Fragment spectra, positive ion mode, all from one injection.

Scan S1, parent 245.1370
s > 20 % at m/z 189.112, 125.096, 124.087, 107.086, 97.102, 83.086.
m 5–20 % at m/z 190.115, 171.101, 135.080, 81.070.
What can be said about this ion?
Unknown. Observed at 4.0 min.

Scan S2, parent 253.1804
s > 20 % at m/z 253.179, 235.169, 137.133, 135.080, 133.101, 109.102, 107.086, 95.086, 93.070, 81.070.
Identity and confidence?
Likely formula C15H24O3 ([M+H]+, ion C15H25O3+). Observed at 4.0 min.
Peaks:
  253.179 C15H25O3+ precursor
  235.169 C15H23O2+ (loss of H2O)
  137.133 C10H17+
  135.080 C9H11O+
  109.102 C8H13+
  107.086 C8H11+
  95.086 C7H11+
  93.070 C7H9+
  81.070 C6H9+

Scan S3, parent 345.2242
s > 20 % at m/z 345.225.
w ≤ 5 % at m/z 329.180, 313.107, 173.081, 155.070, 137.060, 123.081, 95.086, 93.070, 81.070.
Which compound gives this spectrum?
Likely formula C16H34O6 ([M+Na]+, ion C16H34NaO6+). Class: Organooxygen compounds. Another ion of the same compound would help confirm this. Observed at 4.0 min.
Peaks:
  345.225 C16H34NaO6+ precursor
  173.081 C8H13O4+
  155.070 C8H11O3+
  137.060 C8H9O2+
  123.081 C8H11O+
  95.086 C7H11+
  93.070 C7H9+
  81.070 C6H9+

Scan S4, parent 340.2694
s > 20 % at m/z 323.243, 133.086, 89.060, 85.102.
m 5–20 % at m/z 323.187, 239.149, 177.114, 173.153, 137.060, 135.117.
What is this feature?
Likely formula C16H34O6 ([M+NH4]+, ion C16H38NO6+). Class: Organooxygen compounds. Observed at 4.0 min.
Peaks:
  323.243 C16H35O6+ (loss of NH3)
  239.149 C10H23O6+
  173.153 C10H21O2+
  137.060 C8H9O2+
  135.117 C10H15+
  89.060 C4H9O2+
  85.102 C6H13+

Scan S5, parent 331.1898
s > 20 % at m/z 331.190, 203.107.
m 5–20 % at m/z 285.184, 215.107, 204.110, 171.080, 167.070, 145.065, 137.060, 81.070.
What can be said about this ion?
Ion formula C20H27O4+; adduct and structure open. Observed at 4.0 min.
Peaks:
  331.190 C20H27O4+ precursor
  285.184 C19H25O2+ (loss of CH2O2)
  215.107 C14H15O2+
  203.107 C13H15O2+
  171.080 C12H11O+
  167.070 C9H11O3+
  145.065 C10H9O+
  137.060 C8H9O2+
  81.070 C6H9+

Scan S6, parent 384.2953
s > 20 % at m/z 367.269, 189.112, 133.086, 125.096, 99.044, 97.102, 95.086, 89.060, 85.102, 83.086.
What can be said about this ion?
Likely formula C18H38O7 ([M+NH4]+, ion C18H42NO7+). Class: Organooxygen compounds. Observed at 4.0 min.
Peaks:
  367.269 C18H39O7+ (loss of NH3)
  189.112 C9H17O4+
  125.096 C8H13O+
  99.044 C5H7O2+
  97.102 C7H13+
  95.086 C7H11+
  89.060 C4H9O2+
  85.102 C6H13+
  83.086 C6H11+
Ranked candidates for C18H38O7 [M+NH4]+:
  CCC(C)CCOCCOCCOCCOCCOCCOCCO 0.14
  CCCCCCOCCOCCOCCOCCOCCOCCO 0.05
  CC(C)CCCOCCOCCOCCOCCOCCOCCO (in silico) 0.03
  other 0.78

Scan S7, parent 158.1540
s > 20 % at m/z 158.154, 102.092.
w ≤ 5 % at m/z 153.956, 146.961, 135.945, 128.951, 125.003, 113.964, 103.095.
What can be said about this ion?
Likely formula C9H19NO ([M+H]+, ion C9H20NO+). Observed at 4.0 min.
Peaks:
  158.154 C9H20NO+ precursor
  102.092 C5H12NO+ (loss of C4H8)

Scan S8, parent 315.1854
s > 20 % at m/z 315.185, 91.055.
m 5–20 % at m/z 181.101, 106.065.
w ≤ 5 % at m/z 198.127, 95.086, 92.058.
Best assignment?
Likely formula C22H22N2 ([M+H]+, ion C22H23N2+). Class: Benzene and substituted derivatives. Observed at 4.1 min.
Peaks:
  315.185 C22H23N2+ precursor
  198.127 C14H16N+
  181.101 C14H13+
  106.065 C7H8N+
  95.086 C7H11+
  91.055 C7H7+
Ranked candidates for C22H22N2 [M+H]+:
  N,N,N'-tribenzylmethanimidamide, C(=NCc1ccccc1)N(Cc1ccccc1)Cc1ccccc1 0.28
  N=C(Cc1ccccc1)N(Cc1ccccc1)Cc1ccccc1 (in silico) 0.12
  other 0.60

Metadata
Organism or sample type: Homo sapiens
Instrument: Q Exactive
Preparation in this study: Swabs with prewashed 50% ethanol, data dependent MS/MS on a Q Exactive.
Material: skin or object surface swab
Extract: 50% ethanol swab
Study: MS Group 4 Person 4.1 through 4.4
